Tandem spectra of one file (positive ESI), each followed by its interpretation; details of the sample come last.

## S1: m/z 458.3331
75.0445 ... 48 C3H7O2+
89.0599 ... 20 C4H9O2+
99.0806 ... 18 C6H11O+
113.0599 ... 23 C6H9O2+
115.0756 ... 59 C6H11O2+
117.0549 ... 100 C5H9O3+
117.0912 ... 31 C6H13O2+
131.0706 ... 100 C6H11O3+
133.0862 ... 78 C6H13O3+
141.0912 ... 20 C8H13O2+
173.1177 ... 40 C9H17O3+
191.1282 ... 36 C9H19O4+
441.2054 ... 18
441.3065 ... 24 C21H45O9+ (NH3 lost)
ID: Likely formula C21H44O9 ([M+NH4]+, ion C21H48NO9+). (p = 0.96). Elutes at 343 s.

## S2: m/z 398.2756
87.0442 ... 6 C4H7O2+
89.0599 ... 2
101.0599 ... 21 C5H9O2+
103.0392 ... 7 C4H7O3+
103.0755 ... 15 C5H11O2+
115.0755 ... 4
117.0548 ... 37 C5H9O3+
117.0912 ... 7 C6H13O2+
131.0705 ... 100 C6H11O3+
141.0912 ... 8 C8H13O2+
145.0862 ... 15 C7H13O3+
175.0969 ... 2
189.1122 ... 5 C9H17O4+
381.2492 ... 3
ID: Likely formula C18H36O8 ([M+NH4]+, ion C18H40NO8+). (p = 0.98). Elutes at 387 s.

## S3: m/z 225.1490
91.0544 ... 18 C7H7+ (C6H14O3 lost)
93.0700 ... 20 C7H9+ (C6H12O3 lost)
105.0700 ... 29 C8H9+ (C5H12O3 lost)
107.0857 ... 15 C8H11+ (C5H10O3 lost)
109.0650 ... 20 C7H9O+ (C6H12O2 lost)
119.0857 ... 22 C9H11+ (C4H10O3 lost)
133.1014 ... 94 C10H13+ (C3H8O3 lost)
147.1171 ... 79 C11H15+ (C2H6O3 lost)
151.1120 ... 100 C10H15O+ (C3H6O2 lost)
165.0912 ... 15 C10H13O2+ (C3H8O lost)
175.1120 ... 26 C12H15O+ (CH6O2 lost)
193.1225 ... 20 C12H17O2+ (CH4O lost)
207.1381 ... 27 C13H19O2+ (H2O lost)
225.1478 ... 21 C13H21O3+ precursor
ID: Likely formula C13H20O3 ([M+H]+, ion C13H21O3+). (p = 0.96). Elutes at 342 s.
Possible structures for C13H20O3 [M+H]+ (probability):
- Methyl jasmonate, CCC=CCC1C(=O)CCC1CC(=O)OC, p=22%
- not listed, p=78%

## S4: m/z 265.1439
87.0442 ... 36 C4H7O2+ (C11H14O2 lost)
89.0599 ... 69
101.0962 ... 12 C6H13O+ (C9H8O3 lost)
103.0391 ... 100 C4H7O3+ (C11H14O lost)
103.0755 ... 36 C5H11O2+ (C10H10O2 lost)
145.1017 ... 8 C11H13+ (C4H8O4 lost)
145.1225 ... 22 C8H17O2+ (C7H4O2 lost)
147.1017 ... 31 C7H15O3+ (C8H6O lost)
159.1170 ... 7 C12H15+ (C3H6O4 lost)
163.0969 ... 24 C7H15O4+ (C8H6 lost)
187.1118 ... 8 C13H15O+ (C2H6O3 lost)
219.1381 ... 10 C14H19O2+ (CH2O2 lost)
247.1334 ... 12 C15H19O3+ (H2O lost)
265.1439 ... 15 C15H21O4+ precursor
ID: Ion formula C15H21O4+; adduct and structure open. (p = 1.00). Elutes at 351 s.

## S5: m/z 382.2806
75.0444 ... 2
87.0807 ... 2
97.0650 ... 18 C6H9O+
99.0806 ... 3
101.0599 ... 2
101.0963 ... 2
115.0756 ... 100 C6H11O2+
117.0548 ... 4 C5H9O3+
117.0912 ... 39 C6H13O2+
131.0705 ... 14 C6H11O3+
173.1176 ... 6 C9H17O3+
175.1332 ... 12 C9H19O3+
231.1595 ... 6
233.1750 ... 2
ID: Likely formula C18H36O7 ([M+NH4]+, ion C18H40NO7+). Likely class: Organooxygen compounds. (p = 0.98). Elutes at 380 s.
Possible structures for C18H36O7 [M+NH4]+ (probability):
- CC(O)COC(C)COC(C)COC(C)COC(C)COCC1CO1 (in silico), p=7%
- CC(O)COC(C)COCC(C)OCC(C)OCC1COC(C)(C)O1, p=4%
- CC(=O)COCC(C)OCC(C)OCC(C)OCC(C)OCC(C)O (in silico), p=3%
- not listed, p=86%

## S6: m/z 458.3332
87.0442 ... 2
89.0599 ... 6 C4H9O2+
101.0599 ... 3
103.0756 ... 100 C5H11O2+
117.0548 ... 8 C5H9O3+
117.0912 ... 6 C6H13O2+
131.0706 ... 3
133.0862 ... 2
147.1019 ... 21 C7H15O3+
161.1176 ... 10 C8H17O3+
205.1437 ... 3
ID: Likely formula C21H44O9 ([M+NH4]+, ion C21H48NO9+). Likely class: Organooxygen compounds. (p = 0.99). Elutes at 371 s.

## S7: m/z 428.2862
87.0443 ... 27 C4H7O2+
89.0600 ... 7 C4H9O2+
101.0599 ... 57 C5H9O2+
103.0391 ... 42 C4H7O3+
103.0755 ... 7 C5H11O2+
113.0599 ... 20 C6H9O2+
115.0756 ... 13 C6H11O2+
117.0548 ... 100 C5H9O3+
117.0912 ... 13 C6H13O2+
131.0705 ... 40 C6H11O3+
133.0861 ... 10 C6H13O3+
145.0862 ... 19 C7H13O3+
161.0812 ... 16 C7H13O4+
173.1179 ... 6 C9H17O3+
ID: Likely formula C19H38O9 ([M+NH4]+, ion C19H42NO9+). Likely class: Carboxylic acids and derivatives. (p = 0.94). Elutes at 360 s.

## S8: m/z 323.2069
81.0702 ... 12 C6H9+
89.0599 ... 8 C4H9O2+
93.0700 ... 8 C7H9+
95.0857 ... 9 C7H11+
99.0807 ... 9 C6H11O+
102.0551 ... 12
107.0857 ... 8 C8H11+
109.0650 ... 9 C7H9O+
117.0548 ... 13 C5H9O3+
117.0912 ... 15 C6H13O2+
131.0705 ... 100 C6H11O3+ (C9H20O4 lost)
145.0862 ... 13 C7H13O3+ (C8H18O4 lost)
245.1177 ... 8
287.2015 ... 8
ID: Ion formula C15H31O7+; adduct and structure open. This ion alone may not settle the call. (p = 0.93). Elutes at 360 s.

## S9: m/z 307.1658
97.0650 ... 26 C6H9O+
108.0445 ... 16 C6H6NO+ (C10H17NO3 lost)
122.0603 ... 40 C7H8NO+ (C9H15NO3 lost)
138.0916 ... 46 C8H12NO+ (C8H11NO3 lost)
140.1072 ... 21 C8H14NO+ (C8H9NO3 lost)
150.0553 ... 63 C8H8NO2+ (C8H15NO2 lost)
164.0709 ... 29 C9H10NO2+ (C7H13NO2 lost)
223.1083 ... 16 C11H15N2O3+ (C5H8O lost)
230.1182 ... 18 C14H16NO2+ (C2H7NO2 lost)
244.1337 ... 20 C15H18NO2+ (CH5NO2 lost)
272.1287 ... 48 C16H18NO3+ (H2O + NH3 lost)
289.1553 ... 100 C16H21N2O3+ (H2O lost)
290.1392 ... 26 C16H20NO4+ (NH3 lost)
307.1622 ... 32 C16H23N2O4+ precursor
ID: Ion formula C16H23N2O4+; adduct and structure open. (p = 0.98). Elutes at 346 s.

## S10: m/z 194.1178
93.0700 ... 4 C7H9+ (C4H7NO2 lost)
97.1013 ... 25 C7H13+ (C4H3NO2 lost)
98.0602 ... 13 C5H8NO+ (C6H8O lost)
107.0857 ... 6 C8H11+ (C3H5NO2 lost)
109.0650 ... 5 C7H9O+ (C4H7NO lost)
110.0602 ... 5 C6H8NO+ (C5H8O lost)
121.1012 ... 4 C9H13+ (C2H3NO2 lost)
124.0760 ... 4 C7H10NO+ (C4H6O lost)
124.1123 ... 36 C8H14N+ (C3H2O2 lost)
134.1046 ... 4
138.1279 ... 60 C9H16N+ (C2O2 lost)
152.1072 ... 29 C9H14NO+ (C2H2O lost)
166.1228 ... 43 C10H16NO+ (CO lost)
194.1177 ... 100 C11H16NO2+ precursor
ID: Ion formula C11H16NO2+; adduct and structure open. (p = 0.92). Elutes at 391 s.

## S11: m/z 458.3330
75.0444 ... 5 C3H7O2+
87.0443 ... 9 C4H7O2+
89.0599 ... 59 C4H9O2+
99.0807 ... 4 C6H11O+
103.0755 ... 10 C5H11O2+
115.0755 ... 9 C6H11O2+
117.0549 ... 8 C5H9O3+
117.0912 ... 14 C6H13O2+
131.0705 ... 11 C6H11O3+
133.0861 ... 100 C6H13O3+
147.1019 ... 5 C7H15O3+
191.1281 ... 17 C9H19O4+
249.1700 ... 4 C12H25O5+
441.3111 ... 5
ID: Likely formula C21H44O9 ([M+NH4]+, ion C21H48NO9+). Likely class: Organooxygen compounds. (p = 0.92). Elutes at 361 s.
Possible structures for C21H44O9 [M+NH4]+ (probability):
- CC(CO)OCC(C)OCC(C)OCC(C)OCC(C)OCCOCCOCCO (in silico), p=9%
- CC(O)COC(C)COC(C)COC(C)COC(C)COCCOCCOCCO (in silico), p=4%
- not listed, p=87%

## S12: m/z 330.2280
81.0702 ... 3
83.0858 ... 3
85.0286 ... 16 C4H5O2+
109.1014 ... 92 C8H13+
127.1119 ... 55 C8H15O+
144.1021 ... 5 C7H14NO2+ (C10H18O3 lost)
145.0498 ... 4
184.1335 ... 5 C10H18NO2+ (C7H14O3 lost)
252.1962 ... 8 C15H26NO2+ (C2H6O3 lost)
270.2068 ... 3
271.1544 ... 8 C14H23O5+ (C3H9N lost)
284.2225 ... 39 C16H30NO3+ (CH2O2 lost)
295.1543 ... 2
330.2287 ... 100 C17H32NO5+ precursor
ID: Likely formula C17H31NO5 ([M+H]+, ion C17H32NO5+). (p = 0.85). Elutes at 359 s.

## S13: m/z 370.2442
87.0442 ... 15 C4H7O2+
89.0599 ... 65 C4H9O2+
101.0963 ... 17 C6H13O+
103.0391 ... 100 C4H7O3+
103.0755 ... 31 C5H11O2+
117.0548 ... 35 C5H9O3+
117.0911 ... 11 C6H13O2+
133.0860 ... 12 C6H13O3+
145.1225 ... 37 C8H17O2+
147.0654 ... 9 C6H11O4+
147.1018 ... 30 C7H15O3+
335.1496 ... 9
353.2192 ... 14
370.2402 ... 8 C16H36NO8+ precursor
ID: Likely formula C16H32O8 ([M+NH4]+, ion C16H36NO8+). (p = 0.96). Elutes at 375 s.
Possible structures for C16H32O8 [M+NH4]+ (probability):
- CCCCOCCOCCOCCOCCOCCOCC(=O)O, p=43%
- not listed, p=57%

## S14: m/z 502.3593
83.0495 ... 4
87.0443 ... 7 C4H7O2+
89.0599 ... 26 C4H9O2+
101.0599 ... 5 C5H9O2+
103.0755 ... 14 C5H11O2+
117.0548 ... 100 C5H9O3+
117.0912 ... 3
131.0705 ... 26 C6H11O3+
133.0861 ... 13 C6H13O3+
147.1018 ... 11 C7H15O3+
161.0813 ... 9 C7H13O4+
161.1175 ... 3
175.0970 ... 3
191.1279 ... 3
ID: Likely formula C23H48O10 ([M+NH4]+, ion C23H52NO10+). Likely class: Organooxygen compounds. (p = 0.98). Elutes at 357 s.

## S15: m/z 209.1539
95.0856 ... 29 C7H11+ (C6H10O2 lost)
107.0856 ... 37 C8H11+ (C5H10O2 lost)
109.1013 ... 19 C8H13+ (C5H8O2 lost)
121.1013 ... 29 C9H13+ (C4H8O2 lost)
133.1012 ... 21 C10H13+ (C3H8O2 lost)
135.0805 ... 16 C9H11O+ (C4H10O lost)
147.1169 ... 15 C11H15+ (C2H6O2 lost)
149.1326 ... 18 C11H17+ (C2H4O2 lost)
151.1119 ... 100 C10H15O+ (C3H6O lost)
163.1482 ... 17 C12H19+ (CH2O2 lost)
167.0704 ... 58
173.1326 ... 26 C13H17+ (2 H2O lost)
191.1431 ... 97 C13H19O+ (H2O lost)
209.1535 ... 23 C13H21O2+ precursor
ID: Ion formula C13H21O2+; adduct and structure open. (p = 1.00). Elutes at 362 s.
Possible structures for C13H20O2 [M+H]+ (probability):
- CC(=O)C=CC12OC1(C)CCCC2(C)C, p=11%
- 3,3,5-trimethyl-4-[(E)-3-oxobut-1-enyl]cyclohexan-1-one, CC(=O)C=CC1C(C)CC(=O)CC1(C)C, p=3%
- not listed, p=86%

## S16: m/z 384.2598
87.0442 ... 4
99.0806 ... 6 C6H11O+
101.0962 ... 4 C6H13O+
115.0755 ... 12 C6H11O2+
117.0548 ... 33 C5H9O3+
117.0911 ... 100 C6H13O2+
131.0704 ... 52 C6H11O3+
145.0861 ... 15 C7H13O3+
175.0979 ... 4
175.1331 ... 42 C9H19O3+
233.1750 ... 11 C12H25O4+ (C5H13NO4 lost)
251.1858 ... 4 C12H27O5+ (C5H11NO3 lost)
309.2275 ... 4 C15H33O6+ (C2H5NO2 lost)
367.2700 ... 20
ID: Likely formula C17H34O8 ([M+NH4]+, ion C17H38NO8+). (p = 0.93). Elutes at 367 s.

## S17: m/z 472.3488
87.0443 ... 4 C4H7O2+
89.0599 ... 18 C4H9O2+
101.0599 ... 5 C5H9O2+
103.0755 ... 21 C5H11O2+
117.0548 ... 100 C5H9O3+
117.0912 ... 9 C6H13O2+
131.0705 ... 45 C6H11O3+
133.0861 ... 3
145.0862 ... 11 C7H13O3+
147.1018 ... 8 C7H15O3+
161.0813 ... 7 C7H13O4+
161.1175 ... 6 C8H17O3+
175.0970 ... 5 C8H15O4+
205.1435 ... 3
ID: Likely formula C22H46O9 ([M+NH4]+, ion C22H50NO9+). Likely class: Organooxygen compounds. (p = 0.96). Elutes at 384 s.

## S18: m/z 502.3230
83.0494 ... 15 C5H7O+
87.0443 ... 18 C4H7O2+
89.0599 ... 61 C4H9O2+
99.0443 ... 6 C5H7O2+
101.0600 ... 12 C5H9O2+
103.0755 ... 25 C5H11O2+
117.0548 ... 100 C5H9O3+
117.0912 ... 7 C6H13O2+
127.0757 ... 10 C7H11O2+
131.0705 ... 17 C6H11O3+
133.0862 ... 31 C6H13O3+
147.1019 ... 21 C7H15O3+
161.0813 ... 10 C7H13O4+
191.1280 ... 7 C9H19O4+
ID: Likely formula C22H44O11 ([M+NH4]+, ion C22H48NO11+). (p = 0.97). Elutes at 362 s.
Possible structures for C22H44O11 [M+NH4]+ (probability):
- COC(=O)COCCOCCOCCOCCOCCOCCOCCOCCOC(C)C, p=23%
- CCOCCOCCOCCOCCOCCOCCOCCOCCOCCC(=O)OC, p=18%
- CCOC(=O)CCOCCOCCOCCOCCOCCOCCOCCOCCOC, p=9%
- not listed, p=50%

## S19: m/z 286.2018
85.0286 ... 100 C4H5O2+
97.1013 ... 5 C7H13+ (C8H15NO4 lost)
125.0962 ... 2
144.1021 ... 3
227.1282 ... 13 C12H19O4+ (C3H9N lost)
286.2018 ... 41 C15H28NO4+ precursor
ID: Ion formula C15H28NO4+; adduct and structure open. Likely class: Fatty Acyls. (p = 1.00). Elutes at 341 s.

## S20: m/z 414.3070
87.0443 ... 12 C4H7O2+
89.0600 ... 100 C4H9O2+
101.0600 ... 11 C5H9O2+
103.0756 ... 52 C5H11O2+
115.0756 ... 14 C6H11O2+
117.0549 ... 38 C5H9O3+
117.0912 ... 46 C6H13O2+
131.0706 ... 27 C6H11O3+
145.0863 ... 25 C7H13O3+
147.1019 ... 55 C7H15O3+
161.1177 ... 13 C8H17O3+
175.1333 ... 17 C9H19O3+
205.1439 ... 15 C10H21O4+
397.2833 ... 15
ID: Likely formula C19H40O8 ([M+NH4]+, ion C19H44NO8+). Likely class: Organooxygen compounds. (p = 0.92). Elutes at 348 s.

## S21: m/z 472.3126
89.0599 ... 29 C4H9O2+
101.0599 ... 6 C5H9O2+
103.0755 ... 20 C5H11O2+
115.0756 ... 4
117.0548 ... 100 C5H9O3+
117.0912 ... 20 C6H13O2+
131.0705 ... 26 C6H11O3+
133.0861 ... 3
147.1018 ... 14 C7H15O3+
155.1069 ... 3
161.0813 ... 7 C7H13O4+
161.1175 ... 6 C8H17O3+
175.1333 ... 7 C9H19O3+
205.1438 ... 5 C10H21O4+
ID: Likely formula C21H42O10 ([M+NH4]+, ion C21H46NO10+). Likely class: Carboxylic acids and derivatives. (p = 0.98). Elutes at 388 s.
Possible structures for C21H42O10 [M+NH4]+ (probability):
- COC(=O)CCOCCOCCOCCOCCOCCOCCOCCOC(C)C, p=25%
- CCOCCOCCOCCOCCOCCOCCOCCOCCC(=O)OCC, p=12%
- CCCOCCOCCOCCOCCOCCOCCOCCOCCC(=O)OC, p=3%
- not listed, p=60%

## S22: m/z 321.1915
79.0545 ... 9 C6H7+
81.0702 ... 80 C6H9+
83.0858 ... 21 C6H11+
87.0443 ... 31 C4H7O2+
89.0599 ... 37 C4H9O2+
99.0442 ... 100 C5H7O2+
99.0806 ... 96 C6H11O+
113.0598 ... 11 C6H9O2+
143.1069 ... 78 C8H15O2+ (C7H14O5 lost)
215.1278 ... 89 C11H19O4+ (C4H10O3 lost)
257.1538 ... 9
259.1543 ... 48 C13H23O5+ (C2H6O2 lost)
285.1847 ... 14
303.1602 ... 11
ID: Likely formula C15H28O7 ([M+H]+, ion C15H29O7+). (p = 0.90). Elutes at 348 s.

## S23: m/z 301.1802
83.0494 ... 12 C5H7O+
85.0286 ... 30 C4H5O2+
97.0649 ... 18 C6H9O+
121.0649 ... 100 C8H9O+ (C11H16O2 lost)
135.0805 ... 14 C9H11O+ (C10H14O2 lost)
147.0806 ... 34 C10H11O+ (C9H14O2 lost)
149.0963 ... 22 C10H13O+ (C9H12O2 lost)
161.0963 ... 13 C11H13O+ (C8H12O2 lost)
173.0963 ... 31 C12H13O+ (C7H12O2 lost)
187.1119 ... 17 C13H15O+ (C6H10O2 lost)
201.1275 ... 27 C14H17O+ (C5H8O2 lost)
265.1593 ... 28 C19H21O+ (2 H2O lost)
283.1697 ... 30 C19H23O2+ (H2O lost)
301.1808 ... 20 C19H25O3+ precursor
ID: Likely formula C19H24O3 ([M+H]+, ion C19H25O3+). Likely class: Steroids and steroid derivatives. (p = 0.95). Elutes at 380 s.
Possible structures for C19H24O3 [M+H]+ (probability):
- CC12C=CC(=O)C=C1CCC1C2C(O)CC2(C)C(=O)CCC12, p=14%
- CC12C=CC(=O)CC1=CC(O)C1C2CCC2(C)C(=O)CCC12, p=4%
- CC12C=CC(=O)C=C1CCC1C2CC(O)C2(C)C(=O)CCC12, p=3%
- 14-Hydroxyandrosta-1,4-diene-3,17-dione, CC12C=CC(=O)C=C1CCC1C2CCC2(C)C(=O)CCC12O, p=3%
- not listed, p=76%

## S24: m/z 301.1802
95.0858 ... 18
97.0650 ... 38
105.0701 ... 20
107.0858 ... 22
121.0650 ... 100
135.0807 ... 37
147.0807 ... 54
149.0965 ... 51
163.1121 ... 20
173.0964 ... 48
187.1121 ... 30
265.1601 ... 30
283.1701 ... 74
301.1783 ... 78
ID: No confident match or formula. Elutes at 394 s.

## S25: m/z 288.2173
84.0445 ... 7 C4H6NO+
85.0286 ... 5 C4H5O2+
102.0550 ... 14 C4H8NO2+ (C11H22O2 lost)
116.0707 ... 67 C5H10NO2+ (C10H20O2 lost)
130.0864 ... 34 C6H12NO2+ (C9H18O2 lost)
176.0919 ... 8 C7H14NO4+ (C8H16 lost)
214.1803 ... 66 C12H24NO2+ (C3H6O2 lost)
228.1961 ... 46 C13H26NO2+ (C2H4O2 lost)
288.2173 ... 100 C15H30NO4+ precursor
ID: Ion formula C15H30NO4+; adduct and structure open. (p = 1.00). Elutes at 362 s.

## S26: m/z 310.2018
79.0546 ... 5 C6H7+
85.0287 ... 100 C4H5O2+
89.0600 ... 4
93.0701 ... 7 C7H9+
115.0755 ... 4 C6H11O2+ (C11H17NO2 lost)
117.0548 ... 9 C5H9O3+ (C12H19NO lost)
121.1014 ... 12 C9H13+ (C8H15NO4 lost)
131.0706 ... 31 C6H11O3+ (C11H17NO lost)
149.0965 ... 10 C10H13O+ (C7H15NO3 lost)
251.1282 ... 7 C14H19O4+ (C3H9N lost)
264.0834 ... 5
278.1415 ... 6
292.1599 ... 4
310.2045 ... 39 C17H28NO4+ precursor
ID: acylcarnitine; CAR 10:3; C17H27NO4; [M+H]+. Elutes at 387 s.

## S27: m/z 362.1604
107.0493 ... 10 C7H7O+
109.1013 ... 9 C8H13+
163.1484 ... 20 C12H19+ (C7H5NO6 lost)
225.0915 ... 13 C15H13O2+ (C4H11NO4 lost)
249.0914 ... 19 C17H13O2+ (C2H11NO4 lost)
253.1956 ... 14
267.1020 ... 68 C17H15O3+ (C2H9NO3 lost)
281.2269 ... 31
295.0966 ... 18 C18H15O4+ (CH9NO2 lost)
299.1283 ... 100 C18H19O4+ (CH5NO2 lost)
299.2374 ... 58
316.2640 ... 27
327.2324 ... 24
344.2591 ... 36
ID: Likely formula C19H20O6 ([M+NH4]+, ion C19H24NO6+). (p = 0.98). Elutes at 390 s.

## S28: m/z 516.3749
75.0444 ... 9 C3H7O2+
89.0599 ... 20 C4H9O2+
103.0755 ... 17 C5H11O2+
115.0756 ... 13 C6H11O2+
117.0548 ... 100 C5H9O3+
117.0912 ... 15 C6H13O2+
131.0705 ... 30 C6H11O3+
133.0861 ... 26 C6H13O3+
145.0862 ... 9 C7H13O3+
147.1017 ... 9 C7H15O3+
161.0812 ... 10 C7H13O4+
173.1175 ... 9 C9H17O3+
175.1331 ... 5 C9H19O3+
191.1280 ... 11 C9H19O4+
ID: Likely formula C24H50O10 ([M+NH4]+, ion C24H54NO10+). Likely class: Organooxygen compounds. (p = 0.95). Elutes at 392 s.

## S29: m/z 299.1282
107.0493 ... 26 C7H7O+ (C11H12O3 lost)
133.1013 ... 7 C10H13+ (C8H6O4 lost)
145.0649 ... 11 C10H9O+ (C8H10O3 lost)
161.0964 ... 8 C11H13O+ (C7H6O3 lost)
173.0600 ... 10 C11H9O2+ (C7H10O2 lost)
203.1071 ... 8 C13H15O2+ (C5H4O2 lost)
207.0811 ... 16 C15H11O+ (C3H8O3 lost)
221.0966 ... 31 C16H13O+ (C2H6O3 lost)
221.1177 ... 10
225.0915 ... 51 C15H13O2+ (C3H6O2 lost)
239.1081 ... 8
249.0913 ... 45 C17H13O2+ (CH6O2 lost)
267.1018 ... 100 C17H15O3+ (CH4O lost)
299.1284 ... 18 C18H19O4+ precursor
ID: Ion formula C18H19O4+; adduct and structure open. (p = 0.99). Elutes at 390 s.

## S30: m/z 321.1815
83.0857 ... 17 C6H11+
108.0808 ... 61 C7H10N+
126.0914 ... 41 C7H12NO+ (C10H13NO3 lost)
136.0758 ... 20 C8H10NO+ (C9H15NO3 lost)
150.0915 ... 84 C9H12NO+ (C8H13NO3 lost)
168.1021 ... 100 C9H14NO2+ (C8H11NO2 lost)
178.0864 ... 56 C10H12NO2+ (C7H13NO2 lost)
196.0970 ... 24 C10H14NO3+ (C7H11NO lost)
233.1655 ... 8 C14H21N2O+ (C3H4O3 lost)
261.1607 ... 5 C15H21N2O2+ (C2H4O2 lost)
275.1758 ... 39 C16H23N2O2+ (CH2O2 lost)
293.1862 ... 8 C16H25N2O3+ (CO lost)
303.1706 ... 31 C17H23N2O3+ (H2O lost)
321.1796 ... 11 C17H25N2O4+ precursor
ID: Likely formula C17H24N2O4 ([M+H]+, ion C17H25N2O4+). (p = 0.92). Elutes at 361 s.

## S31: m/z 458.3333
75.0444 ... 18 C3H7O2+
87.0443 ... 11 C4H7O2+
89.0599 ... 28 C4H9O2+
99.0806 ... 11 C6H11O+
103.0755 ... 18 C5H11O2+
115.0756 ... 22 C6H11O2+
117.0548 ... 100 C5H9O3+
117.0912 ... 16 C6H13O2+
131.0705 ... 41 C6H11O3+
133.0861 ... 38 C6H13O3+
147.1018 ... 9 C7H15O3+
161.0812 ... 10 C7H13O4+
173.1175 ... 15 C9H17O3+
191.1281 ... 16 C9H19O4+
ID: Likely formula C21H44O9 ([M+NH4]+, ion C21H48NO9+). (p = 0.98). Elutes at 349 s.

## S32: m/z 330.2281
81.0702 ... 9 C6H9+
84.0811 ... 27 C5H10N+
85.0287 ... 63 C4H5O2+
100.0759 ... 4 C5H10NO+
101.0599 ... 9 C5H9O2+
112.0759 ... 36 C6H10NO+
123.1171 ... 9 C9H15+
130.0865 ... 100 C6H12NO2+
141.1277 ... 4 C9H17O+ (C8H15NO4 lost)
144.1022 ... 5 C7H14NO2+ (C10H18O3 lost)
151.1121 ... 5 C10H15O+ (C7H17NO4 lost)
157.0500 ... 5 C7H9O4+ (C10H23NO lost)
253.1441 ... 10 C14H21O4+ (C3H11NO lost)
330.2303 ... 70 C17H32NO5+ precursor
ID: CAR 10:1;O, C17H31NO5, [M+H]+; acylcarnitine by its class-specific fragments. Elutes at 341 s.

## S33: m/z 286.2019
85.0287 ... 100 C4H5O2+
97.1014 ... 5 C7H13+ (C8H15NO4 lost)
99.0443 ... 4 C5H7O2+ (C10H21NO2 lost)
125.0964 ... 4
144.1022 ... 2
227.1284 ... 16 C12H19O4+ (C3H9N lost)
251.1285 ... 2
286.2028 ... 52 C15H28NO4+ precursor
ID: Ion formula C15H28NO4+; adduct and structure open. Likely class: Fatty Acyls. (p = 1.00). Elutes at 348 s.

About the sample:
Source given for the study: environmental samples
Instrument: Q Exactive
Material: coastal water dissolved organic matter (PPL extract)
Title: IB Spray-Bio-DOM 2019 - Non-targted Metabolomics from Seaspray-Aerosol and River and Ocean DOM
